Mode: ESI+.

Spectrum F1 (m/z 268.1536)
peaks = {87.0443: (5, "C4H7O2+ loss of C10H15NO2"), 89.0597: 6, 120.0807: (12, "C8H10N+ loss of C6H12O4"), 146.0964: (48, "C10H12N+ loss of C4H10O4"), 164.1071: (5, "C10H14NO+ loss of C4H8O3"), 192.1019: (100, "C11H14NO2+ loss of C3H8O2"), 193.1055: 7, 240.0174: 4, 244.9355: 7}
Assignment: C14H22NO4+; most likely C14H21NO4 as [M+H]+. No structure assigned. Elutes at 1.0 min.
Possible structures for C14H21NO4 [M+H]+ (probability): Ambenoxan, COCCOCCNCC1COc2ccccc2O1: 0.43; 2-[3-(2-methoxyethoxymethyl)anilino]butanoic acid, CCC(Nc1cccc(COCCOC)c1)C(=O)O: 0.04; not listed: 0.53

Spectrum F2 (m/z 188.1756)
peaks = {72.0446: (9, "C3H6NO+ loss of C6H16N2"), 72.0810: (8, "C4H10N+ loss of C5H12N2O"), 86.0965: (77, "C5H12N+ loss of C4H10N2O"), 87.0997: 10, 114.0913: (17, "C6H12NO+ loss of C3H10N2"), 128.1069: (91, "C7H14NO+ loss of C2H8N2"), 129.1104: 20, 131.1178: (10, "C6H15N2O+ loss of C3H7N"), 145.1335: (100, "C7H17N2O+ loss of C2H5N"), 146.1372: 21, 170.0634: 11, 171.1491: (7, "C9H19N2O+ loss of NH3"), 188.1756: (7, "precursor")}
Assignment: C9H22N3O+; most likely C9H21N3O as [M+H]+. No structure assigned. Elutes at 0.7 min.

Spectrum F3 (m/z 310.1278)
peaks = {69.0338: (6, "C4H5O+"), 70.0654: (10, "C4H8N+"), 71.0493: (8, "C4H7O+"), 72.0810: (45, "C4H10N+"), 83.0493: (7, "C5H7O+"), 86.0601: (11, "C4H8NO+"), 87.0441: (10, "C4H7O2+"), 89.0597: (13, "C4H9O2+"), 99.0440: (41, "C5H7O2+"), 103.0390: (22, "C4H7O3+"), 103.0543: (7, "C8H7+"), 114.0913: (19, "C6H12NO+ loss of C9H8O5"), 116.0707: (14, "C5H10NO2+ loss of C10H10O4"), 117.0545: (13, "C5H9O3+ loss of C10H11NO3"), 119.0730: (25, "C8H9N+•"), 120.0808: (84, "C8H10N+ loss of C7H10O6"), 131.0495: (7, "C9H7O+ loss of C6H13NO5"), 136.0759: (8, "C8H10NO+ loss of C7H10O5"), 143.0578: 9, 145.0496: (18, "C6H9O4+ loss of C9H11NO2"), 146.1176: (11, "C7H16NO2+ loss of C8H4O4"), 165.0555: (8, "C9H9O3+ loss of C6H11NO3"), 166.0863: (60, "C9H12NO2+ loss of C6H8O4"), 176.1070: (6, "C11H14NO+ loss of C4H6O5"), 182.0815: (8, "C9H12NO3+ loss of C6H8O3"), 190.1224: (8, "C12H16NO+ loss of C3H4O5"), 196.1445: 14, 200.1074: (6, "C13H14NO+ loss of C2H6O5"), 218.1181: (13, "C13H16NO2+ loss of C2H4O4"), 246.1123: (35, "C14H16NO3+ loss of CH2O2 + H2O"), 263.1169: 5, 264.1228: (100, "C14H18NO4+ loss of CH2O2"), 265.1274: 7, 286.9317: 15, 292.1179: (15, "C15H18NO5+ loss of H2O"), 310.1290: (28, "precursor")}
Assignment: C15H20NO6+; most likely C15H19NO6 as [M+H]+. No structure assigned. Class: Carboxylic acids and derivatives. Elutes at 0.6 min.

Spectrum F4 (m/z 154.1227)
peaks = {58.0656: (35, "C3H8N+ loss of C6H8O"), 72.9374: 6, 95.0604: 5, 95.0855: (7, "C7H11+ loss of C2H5NO"), 97.0648: (100, "C6H9O+ loss of C3H7N"), 98.0681: 4, 100.0243: 4, 102.0219: 14, 107.0008: 7, 108.0808: (7, "C7H10N+ loss of C2H6O"), 109.1011: (5, "C8H13+ loss of CH3NO"), 113.9637: 10, 114.0913: (4, "C6H12NO+ loss of C3H4"), 120.0327: 5, 130.0167: 23, 131.0193: 8, 131.9741: 4, 136.0760: 7, 136.1120: (5, "C9H14N+ loss of H2O"), 154.1227: (74, "precursor")}
Assignment: The ion is C9H16NO+. Elutes at 0.5 min.

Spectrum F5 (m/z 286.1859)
peaks = {59.0495: (11, "C3H7O+"), 70.0654: 7, 72.0810: 6, 86.0965: 4, 87.0442: (100, "C4H7O2+ loss of C7H21NO5"), 89.0598: (49, "C4H9O2+ loss of C7H19NO5"), 100.0757: 35, 103.0753: (7, "C5H11O2+ loss of C6H17NO5"), 121.0859: (14, "C5H13O3+ loss of C6H15NO4"), 131.0702: (27, "C6H11O3+ loss of C5H17NO4"), 133.0860: 28, 151.0966: (17, "C6H15O4+ loss of C5H13NO3"), 163.0965: 16, 171.1493: 30, 195.1227: (16, "C8H19O5+ loss of C3H9NO2"), 207.1226: (16, "C9H19O5+ loss of C2H9NO2"), 219.1228: (15, "C10H19O5+ loss of CH9NO2"), 240.0197: 6, 244.9359: 18, 258.0287: 4, 263.9032: 5}
Assignment: The ion is C11H28NO7+. Elutes at 1.0 min.

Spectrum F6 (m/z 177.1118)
peaks = {72.0810: 8, 84.0810: 6, 89.0598: (100, "C4H9O2+ loss of C4H8O2"), 103.0391: (8, "C4H7O3+ loss of C4H10O"), 109.0498: (6, "C3H9O4+ loss of C5H8"), 116.0709: 5, 125.0027: 4, 130.0652: 15, 131.0189: 9, 131.0683: 4, 132.0808: 5, 133.0856: 5, 149.0122: 7, 154.0346: 5, 177.1136: (13, "precursor")}
Assignment: The ion is C8H17O4+. Elutes at 0.5 min.

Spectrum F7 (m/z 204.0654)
peaks = {56.9652: 27, 60.0447: 15, 70.0655: 7, 72.0811: 7, 83.0605: 34, 84.0445: (39, "C4H6NO+ loss of C7H4O2"), 84.9598: 55, 86.0966: 9, 93.0696: 4, 95.0492: (9, "C6H7O+ loss of C5H3NO2"), 97.0284: (4, "C5H5O2+ loss of C6H5NO"), 102.9703: 14, 114.0914: 7, 121.0648: (35, "C8H9O+ loss of C3HNO2"), 126.0549: 75, 130.0652: (98, "C9H8N+ loss of C2H2O3"), 132.0444: (93, "C8H6NO+ loss of C3H4O2"), 138.0550: (16, "C7H8NO2+ loss of C4H2O"), 139.0515: 18, 144.0657: 15, 148.0757: (34, "C9H10NO+ loss of C2O2"), 157.0172: 8, 158.0600: (67, "C10H8NO+ loss of CH2O2"), 160.0570: 30, 162.0763: 7, 163.0018: 13, 176.0706: (100, "C10H10NO2+ loss of CO"), 177.0740: 8, 183.0775: 8, 185.1363: 8, 186.0762: 9, 188.0705: 12, 191.9417: 18, 194.9445: 4, 200.9464: 10, 204.0659: (54, "precursor")}
Assignment: The ion is C11H10NO3+. Elutes at 1.4 min.

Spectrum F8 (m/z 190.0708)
peaks = {70.0654: (6, "C4H8N+ loss of C3H4O5"), 72.0810: (8, "C4H10N+ loss of C3H2O5"), 84.0445: (34, "C4H6NO+ loss of C3H6O4"), 84.0809: (11, "C5H10N+ loss of C2H2O5"), 85.0649: (4, "C5H9O+ loss of C2H3NO4"), 102.0550: (19, "C4H8NO2+ loss of C3H4O3"), 102.0913: (5, "C5H12NO+ loss of C2O4"), 103.0240: 6, 105.0033: 5, 112.0757: (13, "C6H10NO+ loss of CH2O4"), 114.0914: 14, 126.0913: 11, 130.0499: (100, "C5H8NO3+ loss of C2H4O2"), 143.1265: 6, 144.1019: 10, 148.0604: (15, "C5H10NO4+ loss of C2H2O"), 163.0275: 4, 172.0968: 4, 173.0295: 5}
Assignment: C7H12NO5+; most likely C7H11NO5 as [M+H]+. No structure assigned. Class: Carboxylic acids and derivatives. Elutes at 0.4 min.
Possible structures for C7H11NO5 [M+H]+ (probability): N-acetyl-dl-glutamic acid, CC(=O)NC(CCC(=O)O)C(=O)O: 0.42; not listed: 0.58

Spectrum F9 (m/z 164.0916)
peaks = {57.0339: (7, "C3H5O+ loss of C3H9NO3"), 73.0650: (11, "C4H9O+ loss of C2H5NO3"), 74.0239: (51, "C2H4NO2+ loss of C4H10O2"), 82.0652: (56, "C5H8N+ loss of CH6O4"), 83.0492: (32, "C5H7O+ loss of CH7NO3"), 100.0757: (100, "C5H10NO+ loss of CH2O2 + H2O"), 101.0597: (47, "C5H9O2+ loss of CH5NO2"), 118.0862: (45, "C5H12NO2+ loss of CH2O2"), 128.0705: (23, "C6H10NO2+ loss of 2 H2O"), 146.0811: (17, "C6H12NO3+ loss of H2O"), 164.0918: (42, "precursor")}
Assignment: C6H14NO4+; most likely C6H13NO4 as [M+H]+. No structure assigned. Class: Carboxylic acids and derivatives. Elutes at 0.2 min.

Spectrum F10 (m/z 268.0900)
peaks = {72.0810: (12, "C4H10N+ loss of C5H5N2NaO5"), 95.0102: (2, "C3H4NaO2+ loss of C6H11N3O3"), 113.0209: (19, "C3H6NaO3+ loss of C6H9N3O2"), 118.0862: (15, "C5H12NO2+ loss of C4H3N2NaO3"), 136.0481: (35, "C4H7N3NaO+ loss of C5H8O4"), 136.0615: 7, 153.0999: (2, "C6H14N2NaO+ loss of C3HNO4"), 155.0314: (16, "C5H8NaO4+ loss of C4H7N3O"), 178.0587: (38, "C6H9N3NaO2+ loss of C3H6O3"), 196.0508: 2, 208.0694: (6, "C7H11N3NaO3+ loss of C2H4O2"), 268.0901: (100, "precursor")}
Assignment: C9H15N3NaO5+; most likely C9H15N3O5 as [M+Na]+. No structure assigned. Elutes at 0.3 min.
Possible structures for C9H15N3O5 [M+Na]+ (probability): NC1=NC(=O)N(C2OC(CO)C(O)C2O)CC1: 0.21; not listed: 0.79

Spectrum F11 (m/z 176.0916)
peaks = {70.0654: (96, "C4H8N+ loss of C3H6O4"), 71.0494: (54, "C4H7O+ loss of C3H7NO3"), 72.0810: (9, "C4H10N+ loss of C3H4O4"), 83.0492: (4, "C5H7O+ loss of C2H7NO3"), 84.0445: (5, "C4H6NO+ loss of C3H8O3"), 88.0757: (51, "C4H10NO+ loss of C3H4O3"), 96.0418: 5, 98.0600: (35, "C5H8NO+ loss of C2H6O3"), 103.0240: 13, 104.0248: 4, 112.0756: (14, "C6H10NO+ loss of CH2O2 + H2O"), 116.0706: (16, "C5H10NO2+ loss of C2H4O2"), 117.0546: (8, "C5H9O3+ loss of C2H5NO"), 121.0344: 5, 130.0862: (100, "C6H12NO2+ loss of CH2O2"), 130.1226: 8, 131.0187: 6, 131.0553: 6, 134.0811: (37, "C5H12NO3+ loss of C2H2O"), 147.0501: 16, 148.0517: 7, 149.0475: 6, 149.0658: 6, 158.0812: (9, "C7H12NO3+ loss of H2O"), 159.0502: 25, 165.0609: 6, 176.0918: (7, "precursor")}
Assignment: C7H14NO4+; most likely C7H13NO4 as [M+H]+. No structure assigned. Elutes at 0.4 min.

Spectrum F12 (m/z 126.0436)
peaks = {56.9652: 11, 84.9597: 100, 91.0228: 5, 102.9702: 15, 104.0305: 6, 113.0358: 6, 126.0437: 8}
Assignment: Unassigned. Elutes at 0.6 min.

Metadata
Organism: Homo sapiens
Instrument: Q Exactive
Study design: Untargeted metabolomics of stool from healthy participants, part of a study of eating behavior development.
Method: C18 RP-UHPLC, Q Exactive, positive mode
Material: stool
Extract: ethanol-water (9:1)
Clinical group: healthy
Dataset: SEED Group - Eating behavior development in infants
Tags: Metabolomics
